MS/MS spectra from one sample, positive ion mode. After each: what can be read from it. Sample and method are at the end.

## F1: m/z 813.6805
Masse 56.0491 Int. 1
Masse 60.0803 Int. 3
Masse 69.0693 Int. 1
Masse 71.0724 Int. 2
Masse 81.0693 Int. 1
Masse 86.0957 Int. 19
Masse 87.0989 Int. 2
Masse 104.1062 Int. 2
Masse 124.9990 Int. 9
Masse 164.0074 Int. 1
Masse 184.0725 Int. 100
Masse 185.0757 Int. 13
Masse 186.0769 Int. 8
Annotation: Level 3: SM 42:2;O2 | C47H93N2O6P | [M+H]+. Retention time: 15.0 min.
Annotated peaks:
  86.0957 = C5H12N+
  124.9990 = C2H6O4P+
  184.0725 = C5H15NO4P+

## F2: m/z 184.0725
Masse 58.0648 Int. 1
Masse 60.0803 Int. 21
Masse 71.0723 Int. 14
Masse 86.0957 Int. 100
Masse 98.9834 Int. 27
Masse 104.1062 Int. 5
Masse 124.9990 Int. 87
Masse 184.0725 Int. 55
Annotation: Ion formula C5H15NO4P+; adduct and structure open. Possibly formed in the source. Retention time: 15.0 min.
Annotated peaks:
  60.0803 = C3H10N+
  86.0957 = C5H12N+ (loss of H3PO4)
  98.9834 = H4O4P+ (loss of C5H11N)
  104.1062 = C5H14NO+ (loss of HPO3)
  124.9990 = C2H6O4P+ (loss of C3H9N)
  184.0725 = precursor

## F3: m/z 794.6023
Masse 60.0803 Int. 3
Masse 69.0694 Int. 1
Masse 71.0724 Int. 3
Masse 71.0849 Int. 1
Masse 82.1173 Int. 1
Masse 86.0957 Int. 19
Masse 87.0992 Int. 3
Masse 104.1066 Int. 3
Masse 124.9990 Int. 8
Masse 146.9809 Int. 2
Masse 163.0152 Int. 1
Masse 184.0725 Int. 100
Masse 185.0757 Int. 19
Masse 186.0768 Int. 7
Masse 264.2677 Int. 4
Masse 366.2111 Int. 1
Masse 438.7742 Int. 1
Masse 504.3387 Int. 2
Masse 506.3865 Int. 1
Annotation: Lipid: PC O-38:5 (C46H84NO7P, [M+H]+). Retention time: 15.0 min.
Annotated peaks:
  86.0957 = C5H12N+
  124.9990 = C2H6O4P+
  184.0725 = C5H15NO4P+

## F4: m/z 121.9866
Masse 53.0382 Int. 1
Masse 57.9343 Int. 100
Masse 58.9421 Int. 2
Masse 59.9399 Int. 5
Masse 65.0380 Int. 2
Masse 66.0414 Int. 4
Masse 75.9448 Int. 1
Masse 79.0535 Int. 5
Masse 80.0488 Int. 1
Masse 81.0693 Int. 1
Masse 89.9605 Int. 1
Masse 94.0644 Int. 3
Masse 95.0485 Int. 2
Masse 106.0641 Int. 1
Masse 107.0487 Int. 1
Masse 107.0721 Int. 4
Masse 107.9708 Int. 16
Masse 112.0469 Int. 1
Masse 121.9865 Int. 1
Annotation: No annotation. Retention time: 15.0 min.

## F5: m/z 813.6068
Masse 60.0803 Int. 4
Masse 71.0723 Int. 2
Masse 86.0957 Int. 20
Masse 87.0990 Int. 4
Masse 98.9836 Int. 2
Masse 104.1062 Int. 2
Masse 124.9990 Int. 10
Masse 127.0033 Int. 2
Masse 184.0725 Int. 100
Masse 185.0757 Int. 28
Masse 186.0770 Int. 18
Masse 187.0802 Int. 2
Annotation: Unknown. Retention time: 15.0 min.

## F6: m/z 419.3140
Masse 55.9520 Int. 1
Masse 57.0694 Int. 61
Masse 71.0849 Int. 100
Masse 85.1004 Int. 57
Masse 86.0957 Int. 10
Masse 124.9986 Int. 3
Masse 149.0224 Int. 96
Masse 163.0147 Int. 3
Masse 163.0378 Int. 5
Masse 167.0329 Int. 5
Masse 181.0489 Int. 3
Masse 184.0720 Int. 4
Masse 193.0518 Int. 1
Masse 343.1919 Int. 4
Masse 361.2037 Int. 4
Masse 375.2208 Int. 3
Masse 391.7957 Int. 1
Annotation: Formula only (level 4): C26H42O4, [M+H]+. Retention time: 15.0 min.
Annotated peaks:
  57.0694 = C4H9+
  71.0849 = C5H11+
  85.1004 = C6H13+
  149.0224 = C8H5O3+
  163.0378 = C9H7O3+
  167.0329 = C8H7O4+

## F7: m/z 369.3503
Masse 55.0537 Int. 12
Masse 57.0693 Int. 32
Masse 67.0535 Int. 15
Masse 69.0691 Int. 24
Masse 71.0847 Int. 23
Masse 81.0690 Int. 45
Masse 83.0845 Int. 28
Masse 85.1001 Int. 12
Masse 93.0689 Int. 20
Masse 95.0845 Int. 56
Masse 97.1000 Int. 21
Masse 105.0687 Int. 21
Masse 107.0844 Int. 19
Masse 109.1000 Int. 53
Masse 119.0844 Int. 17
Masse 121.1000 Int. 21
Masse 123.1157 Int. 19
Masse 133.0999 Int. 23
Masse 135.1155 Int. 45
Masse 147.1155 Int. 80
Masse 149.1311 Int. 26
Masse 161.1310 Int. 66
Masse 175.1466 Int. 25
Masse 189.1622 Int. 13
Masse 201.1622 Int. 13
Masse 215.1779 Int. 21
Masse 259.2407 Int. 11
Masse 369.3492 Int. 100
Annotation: Ion formula C27H45+; adduct and structure open. Likely class: Steroids and steroid derivatives. Retention time: 15.1 min.
Annotated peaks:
  55.0537 = C4H7+
  57.0693 = C4H9+
  67.0535 = C5H7+
  69.0691 = C5H9+
  71.0847 = C5H11+
  81.0690 = C6H9+
  83.0845 = C6H11+
  85.1001 = C6H13+
  93.0689 = C7H9+
  95.0845 = C7H11+
  97.1000 = C7H13+
  105.0687 = C8H9+
  107.0844 = C8H11+
  109.1000 = C8H13+
  119.0844 = C9H11+
  121.1000 = C9H13+
  123.1157 = C9H15+
  133.0999 = C10H13+
  135.1155 = C10H15+
  147.1155 = C11H15+
  149.1311 = C11H17+
  161.1310 = C12H17+
  175.1466 = C13H19+
  189.1622 = C14H21+
  201.1622 = C15H21+
  215.1779 = C16H23+
  259.2407 = C19H31+
  369.3492 = precursor

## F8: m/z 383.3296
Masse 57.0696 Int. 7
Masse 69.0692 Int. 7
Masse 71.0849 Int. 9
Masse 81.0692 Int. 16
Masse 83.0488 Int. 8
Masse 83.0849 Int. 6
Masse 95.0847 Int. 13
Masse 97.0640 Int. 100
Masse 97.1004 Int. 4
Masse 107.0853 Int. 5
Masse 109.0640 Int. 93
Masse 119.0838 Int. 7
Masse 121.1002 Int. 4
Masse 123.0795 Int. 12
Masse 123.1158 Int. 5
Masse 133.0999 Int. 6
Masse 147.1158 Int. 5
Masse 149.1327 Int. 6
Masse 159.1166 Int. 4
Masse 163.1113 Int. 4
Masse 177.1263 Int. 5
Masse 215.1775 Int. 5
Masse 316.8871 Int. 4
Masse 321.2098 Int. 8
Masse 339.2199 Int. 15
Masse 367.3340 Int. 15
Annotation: Ion formula C27H43O+; adduct and structure open. Likely class: Steroids and steroid derivatives. Retention time: 15.1 min.
Annotated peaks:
  57.0696 = C4H9+
  69.0692 = C5H9+
  71.0849 = C5H11+
  81.0692 = C6H9+
  83.0488 = C5H7O+
  83.0849 = C6H11+
  95.0847 = C7H11+
  97.0640 = C6H9O+
  97.1004 = C7H13+
  107.0853 = C8H11+
  109.0640 = C7H9O+
  119.0838 = C9H11+
  121.1002 = C9H13+
  123.0795 = C8H11O+
  123.1158 = C9H15+
  133.0999 = C10H13+
  147.1158 = C11H15+
  159.1166 = C12H15+
  177.1263 = C12H17O+
  215.1775 = C16H23+
Structure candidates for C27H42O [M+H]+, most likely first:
  CC(C)=CCCC(C)C1CCC2C3CC=C4CC(=O)CCC4(C)C3CCC12C: 30%
  CCC(C)C=CC(C)C1CCC2C3CCC4=CC(=O)CCC4(C)C3CCC12C: 6%
  not listed: 64%

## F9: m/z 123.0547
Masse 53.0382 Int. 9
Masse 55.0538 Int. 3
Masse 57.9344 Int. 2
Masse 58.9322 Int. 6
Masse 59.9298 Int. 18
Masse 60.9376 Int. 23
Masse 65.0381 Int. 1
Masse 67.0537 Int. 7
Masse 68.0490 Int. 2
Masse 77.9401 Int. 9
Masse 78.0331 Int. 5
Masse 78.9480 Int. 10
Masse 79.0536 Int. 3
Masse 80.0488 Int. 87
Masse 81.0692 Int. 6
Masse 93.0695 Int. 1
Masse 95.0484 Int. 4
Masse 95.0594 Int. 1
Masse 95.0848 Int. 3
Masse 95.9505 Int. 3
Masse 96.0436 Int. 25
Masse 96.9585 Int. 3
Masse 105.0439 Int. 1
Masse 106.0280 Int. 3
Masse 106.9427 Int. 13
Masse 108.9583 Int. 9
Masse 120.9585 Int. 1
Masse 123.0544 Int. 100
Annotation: Nicotinamide, NC(=O)c1cccnc1; C6H6N2O, [M+H]+. No standard was run. Likely class: Pyridines and derivatives. Retention time: 15.1 min.
Annotated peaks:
  53.0382 = C4H5+ (loss of C2H2N2O)
  67.0537 = C5H7+ (loss of CN2O)
  78.0331 = C5H4N+ (loss of CH3NO)
  80.0488 = C5H6N+ (loss of HNCO)
  96.0436 = C5H6NO+ (loss of HCN)
  123.0544 = precursor
Structure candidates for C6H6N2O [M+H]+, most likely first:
  Nicotinamide, NC(=O)c1cccnc1: 96%
  not listed: 4%

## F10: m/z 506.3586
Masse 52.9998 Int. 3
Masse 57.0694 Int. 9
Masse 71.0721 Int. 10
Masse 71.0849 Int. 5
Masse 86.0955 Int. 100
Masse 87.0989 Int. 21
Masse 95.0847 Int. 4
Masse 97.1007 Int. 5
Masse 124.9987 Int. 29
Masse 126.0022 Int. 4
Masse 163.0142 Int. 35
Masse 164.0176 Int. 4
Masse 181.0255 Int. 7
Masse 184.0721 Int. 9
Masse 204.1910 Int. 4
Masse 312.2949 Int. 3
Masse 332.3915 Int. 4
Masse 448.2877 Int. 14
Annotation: Ion formula C26H53NO6P+; adduct and structure open. Likely class: Glycerophospholipids. Retention time: 15.1 min.
Annotated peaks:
  57.0694 = C4H9+
  71.0849 = C5H11+
  86.0955 = C5H12N+
  95.0847 = C7H11+
  97.1007 = C7H13+
  124.9987 = C2H6O4P+
  163.0142 = C5H8O4P+
  181.0255 = C5H10O5P+
  184.0721 = C5H15NO4P+

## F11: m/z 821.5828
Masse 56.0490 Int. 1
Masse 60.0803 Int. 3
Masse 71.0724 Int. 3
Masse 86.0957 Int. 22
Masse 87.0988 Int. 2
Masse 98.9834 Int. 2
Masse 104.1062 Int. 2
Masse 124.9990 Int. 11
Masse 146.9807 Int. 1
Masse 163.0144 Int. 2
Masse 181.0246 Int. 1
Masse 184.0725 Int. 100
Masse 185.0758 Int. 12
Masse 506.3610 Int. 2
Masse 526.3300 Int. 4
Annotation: Unassigned. Retention time: 15.1 min.

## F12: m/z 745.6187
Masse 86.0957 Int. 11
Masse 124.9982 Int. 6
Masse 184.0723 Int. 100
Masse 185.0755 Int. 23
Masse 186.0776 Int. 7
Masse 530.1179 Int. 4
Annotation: Level 3: SM 37:1;O2 | C42H85N2O6P | [M+H]+. Sum composition; the individual chains are not resolved. Retention time: 15.1 min.
Annotated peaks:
  86.0957 = C5H12N+
  184.0723 = C5H15NO4P+

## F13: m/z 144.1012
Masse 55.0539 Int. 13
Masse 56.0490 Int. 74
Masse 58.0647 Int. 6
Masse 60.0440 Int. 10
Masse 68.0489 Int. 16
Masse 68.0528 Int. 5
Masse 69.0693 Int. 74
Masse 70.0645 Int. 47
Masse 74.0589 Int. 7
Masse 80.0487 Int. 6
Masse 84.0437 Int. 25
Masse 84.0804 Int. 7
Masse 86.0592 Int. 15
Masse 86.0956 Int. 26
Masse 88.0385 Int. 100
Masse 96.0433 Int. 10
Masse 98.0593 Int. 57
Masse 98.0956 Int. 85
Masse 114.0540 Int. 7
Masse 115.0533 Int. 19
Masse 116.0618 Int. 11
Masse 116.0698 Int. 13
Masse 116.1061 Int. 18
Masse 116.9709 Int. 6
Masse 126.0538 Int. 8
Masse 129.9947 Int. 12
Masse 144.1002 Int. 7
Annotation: Ion formula C7H14NO2+; adduct and structure open. Retention time: 15.1 min.
Annotated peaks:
  55.0539 = C4H7+ (loss of C3H7NO2)
  56.0490 = C3H6N+ (loss of C4H8O2)
  58.0647 = C3H8N+ (loss of C4H6O2)
  60.0440 = C2H6NO+ (loss of C5H8O)
  68.0489 = C4H6N+ (loss of C3H8O2)
  69.0693 = C5H9+ (loss of C2H5NO2)
  70.0645 = C4H8N+ (loss of C3H6O2)
  74.0589 = C3H8NO+ (loss of C4H6O)
  80.0487 = C5H6N+ (loss of C2H8O2)
  84.0437 = C4H6NO+ (loss of C3H8O)
  84.0804 = C5H10N+ (loss of C2H4O2)
  86.0592 = C4H8NO+ (loss of C3H6O)
  86.0956 = C5H12N+ (loss of C2H2O2)
  88.0385 = C3H6NO2+ (loss of C4H8)
  96.0433 = C5H6NO+ (loss of C2H8O)
  98.0593 = C5H8NO+ (loss of C2H6O)
  98.0956 = C6H12N+ (loss of CH2O2)
  114.0540 = C5H8NO2+ (loss of C2H6)
  116.0698 = C5H10NO2+ (loss of C2H4)
  116.1061 = C6H14NO+ (loss of CO)
  144.1002 = precursor

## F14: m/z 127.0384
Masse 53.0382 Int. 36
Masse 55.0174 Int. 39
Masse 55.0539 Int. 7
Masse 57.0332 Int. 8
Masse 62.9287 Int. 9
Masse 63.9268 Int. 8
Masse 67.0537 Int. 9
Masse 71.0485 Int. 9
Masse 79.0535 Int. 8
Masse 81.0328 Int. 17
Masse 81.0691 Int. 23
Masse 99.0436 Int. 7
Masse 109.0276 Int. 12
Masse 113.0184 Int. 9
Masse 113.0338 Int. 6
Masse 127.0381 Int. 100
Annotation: Ion formula C6H7O3+; adduct and structure open. Retention time: 15.1 min.
Annotated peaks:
  53.0382 = C4H5+ (loss of C2H2O3)
  55.0174 = C3H3O+ (loss of C3H4O2)
  55.0539 = C4H7+ (loss of C2O3)
  57.0332 = C3H5O+ (loss of C3H2O2)
  71.0485 = C4H7O+ (loss of C2O2)
  81.0328 = C5H5O+ (loss of CH2O2)
  99.0436 = C5H7O2+ (loss of CO)
  109.0276 = C6H5O2+ (loss of H2O)
  127.0381 = precursor

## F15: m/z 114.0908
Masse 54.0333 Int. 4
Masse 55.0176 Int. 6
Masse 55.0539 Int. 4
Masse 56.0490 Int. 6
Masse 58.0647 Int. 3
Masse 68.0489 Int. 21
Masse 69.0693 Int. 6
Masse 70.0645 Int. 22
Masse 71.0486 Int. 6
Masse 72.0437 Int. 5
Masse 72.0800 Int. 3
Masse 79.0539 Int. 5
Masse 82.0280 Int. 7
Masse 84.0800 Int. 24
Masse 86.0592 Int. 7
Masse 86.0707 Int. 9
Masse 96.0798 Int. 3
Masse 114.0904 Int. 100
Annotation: Ion formula C6H12NO+; adduct and structure open. Retention time: 15.1 min.
Annotated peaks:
  54.0333 = C3H4N+ (loss of C3H8O)
  55.0176 = C3H3O+ (loss of C3H9N)
  55.0539 = C4H7+ (loss of C2H5NO)
  56.0490 = C3H6N+ (loss of C3H6O)
  58.0647 = C3H8N+ (loss of C3H4O)
  68.0489 = C4H6N+ (loss of C2H6O)
  69.0693 = C5H9+ (loss of CH3NO)
  70.0645 = C4H8N+ (loss of C2H4O)
  71.0486 = C4H7O+ (loss of C2H5N)
  72.0437 = C3H6NO+ (loss of C3H6)
  72.0800 = C4H10N+ (loss of C2H2O)
  79.0539 = C6H7+ (loss of H2O + NH3)
  84.0800 = C5H10N+ (loss of CH2O)
  86.0592 = C4H8NO+ (loss of C2H4)
  96.0798 = C6H10N+ (loss of H2O)
  114.0904 = precursor

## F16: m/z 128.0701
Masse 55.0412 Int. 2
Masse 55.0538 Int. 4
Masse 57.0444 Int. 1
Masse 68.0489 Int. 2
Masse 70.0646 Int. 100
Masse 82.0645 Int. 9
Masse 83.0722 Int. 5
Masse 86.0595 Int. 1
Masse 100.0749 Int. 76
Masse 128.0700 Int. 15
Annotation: Ion formula C6H10NO2+; adduct and structure open. Retention time: 15.1 min.
Annotated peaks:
  70.0646 = C4H8N+ (loss of C2H2O2)
  82.0645 = C5H8N+ (loss of CH2O2)
  100.0749 = C5H10NO+ (loss of CO)
  128.0700 = precursor
Structure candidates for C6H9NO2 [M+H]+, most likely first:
  5,6,7,7a-tetrahydro-3H-pyrrolo[1,2-c][1,3]oxazol-1-one, O=C1OCN2CCCC12: 21%
  not listed: 79%

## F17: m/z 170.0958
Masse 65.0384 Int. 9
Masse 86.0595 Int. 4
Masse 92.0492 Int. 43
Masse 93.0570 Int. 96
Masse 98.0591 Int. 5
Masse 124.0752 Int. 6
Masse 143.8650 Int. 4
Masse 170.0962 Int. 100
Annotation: Ion formula C12H12N+; adduct and structure open. Likely class: Benzene and substituted derivatives. Retention time: 15.1 min.
Annotated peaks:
  65.0384 = C5H5+
  92.0492 = C6H6N+ (loss of C6H6)
  93.0570 = C6H7N+•
  170.0962 = precursor

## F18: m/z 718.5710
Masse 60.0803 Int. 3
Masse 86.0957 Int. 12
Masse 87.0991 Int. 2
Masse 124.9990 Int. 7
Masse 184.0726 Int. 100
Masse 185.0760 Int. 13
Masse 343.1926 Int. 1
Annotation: ether phosphatidylcholine; PC O-32:1; C40H80NO7P; [M+H]+. Sum composition; the individual chains are not resolved. Retention time: 15.1 min.
Annotated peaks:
  86.0957 = C5H12N+
  124.9990 = C2H6O4P+
  184.0726 = C5H15NO4P+

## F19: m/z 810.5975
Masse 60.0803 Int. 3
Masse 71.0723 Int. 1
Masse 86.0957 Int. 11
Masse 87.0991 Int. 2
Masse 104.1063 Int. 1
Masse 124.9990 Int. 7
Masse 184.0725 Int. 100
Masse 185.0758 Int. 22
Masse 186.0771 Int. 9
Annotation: PC 38:4, C46H84NO8P, [M+H]+; phosphatidylcholine by its class-specific fragments. Retention time: 15.2 min.
Annotated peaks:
  86.0957 = C5H12N+
  124.9990 = C2H6O4P+
  184.0725 = C5H15NO4P+

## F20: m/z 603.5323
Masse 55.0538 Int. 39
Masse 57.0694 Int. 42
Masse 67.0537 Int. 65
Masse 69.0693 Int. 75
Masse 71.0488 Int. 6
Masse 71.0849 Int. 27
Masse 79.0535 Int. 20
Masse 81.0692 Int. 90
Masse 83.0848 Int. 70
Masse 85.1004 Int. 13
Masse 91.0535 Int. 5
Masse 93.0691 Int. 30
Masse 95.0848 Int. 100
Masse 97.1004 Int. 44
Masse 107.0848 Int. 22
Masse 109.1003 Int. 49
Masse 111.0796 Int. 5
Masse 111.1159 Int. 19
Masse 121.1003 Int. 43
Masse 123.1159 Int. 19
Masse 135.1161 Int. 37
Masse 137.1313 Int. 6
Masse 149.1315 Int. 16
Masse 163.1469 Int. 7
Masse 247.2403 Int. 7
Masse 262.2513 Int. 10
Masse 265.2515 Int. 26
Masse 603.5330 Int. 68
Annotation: Likely formula C39H72O5 ([M+H-H2O]+, ion C39H71O4+). Likely class: Glycerolipids. Retention time: 15.2 min.
Annotated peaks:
  55.0538 = C4H7+
  57.0694 = C4H9+
  67.0537 = C5H7+
  69.0693 = C5H9+
  71.0488 = C4H7O+
  71.0849 = C5H11+
  79.0535 = C6H7+
  81.0692 = C6H9+
  83.0848 = C6H11+
  85.1004 = C6H13+
  91.0535 = C7H7+
  93.0691 = C7H9+
  95.0848 = C7H11+
  97.1004 = C7H13+
  107.0848 = C8H11+
  109.1003 = C8H13+
  111.0796 = C7H11O+
  111.1159 = C8H15+
  121.1003 = C9H13+
  123.1159 = C9H15+
  135.1161 = C10H15+
  137.1313 = C10H17+
  149.1315 = C11H17+
  163.1469 = C12H19+
  247.2403 = C18H31+
  265.2515 = C18H33O+
  603.5330 = precursor

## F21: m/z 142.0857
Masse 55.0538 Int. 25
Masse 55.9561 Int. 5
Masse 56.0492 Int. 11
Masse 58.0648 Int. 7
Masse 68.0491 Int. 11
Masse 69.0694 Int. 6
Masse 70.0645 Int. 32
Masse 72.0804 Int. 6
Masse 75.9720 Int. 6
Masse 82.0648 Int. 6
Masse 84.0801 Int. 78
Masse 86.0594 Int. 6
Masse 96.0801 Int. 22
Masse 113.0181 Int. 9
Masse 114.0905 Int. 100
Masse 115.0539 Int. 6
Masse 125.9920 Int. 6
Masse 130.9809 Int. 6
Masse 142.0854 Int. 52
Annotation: Ion formula C7H12NO2+; adduct and structure open. Retention time: 15.2 min.
Annotated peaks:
  55.0538 = C4H7+ (loss of C3H5NO2)
  56.0492 = C3H6N+ (loss of C4H6O2)
  58.0648 = C3H8N+ (loss of C4H4O2)
  68.0491 = C4H6N+ (loss of C3H6O2)
  69.0694 = C5H9+ (loss of C2H3NO2)
  70.0645 = C4H8N+ (loss of C3H4O2)
  72.0804 = C4H10N+ (loss of C3H2O2)
  82.0648 = C5H8N+ (loss of C2H4O2)
  84.0801 = C5H10N+ (loss of C2H2O2)
  86.0594 = C4H8NO+ (loss of C3H4O)
  96.0801 = C6H10N+ (loss of CH2O2)
  114.0905 = C6H12NO+ (loss of CO)
  142.0854 = precursor

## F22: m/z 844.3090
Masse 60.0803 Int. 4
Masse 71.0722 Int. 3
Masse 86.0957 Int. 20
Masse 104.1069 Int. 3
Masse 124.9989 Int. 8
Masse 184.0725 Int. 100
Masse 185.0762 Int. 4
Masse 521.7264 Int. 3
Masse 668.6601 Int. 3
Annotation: Unassigned. Retention time: 15.2 min.

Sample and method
Organism or sample type: Homo sapiens
MS platform: Orbitrap Fusion Lumos
Study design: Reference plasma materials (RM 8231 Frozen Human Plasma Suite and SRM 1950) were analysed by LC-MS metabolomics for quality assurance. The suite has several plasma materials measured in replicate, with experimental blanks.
Material: plasma (NIST RM 8231 suite)
Extract: cold ethanol protein precipitation
Group: suite 3 material B
Method: C18 HSS T3, positive mode
Title: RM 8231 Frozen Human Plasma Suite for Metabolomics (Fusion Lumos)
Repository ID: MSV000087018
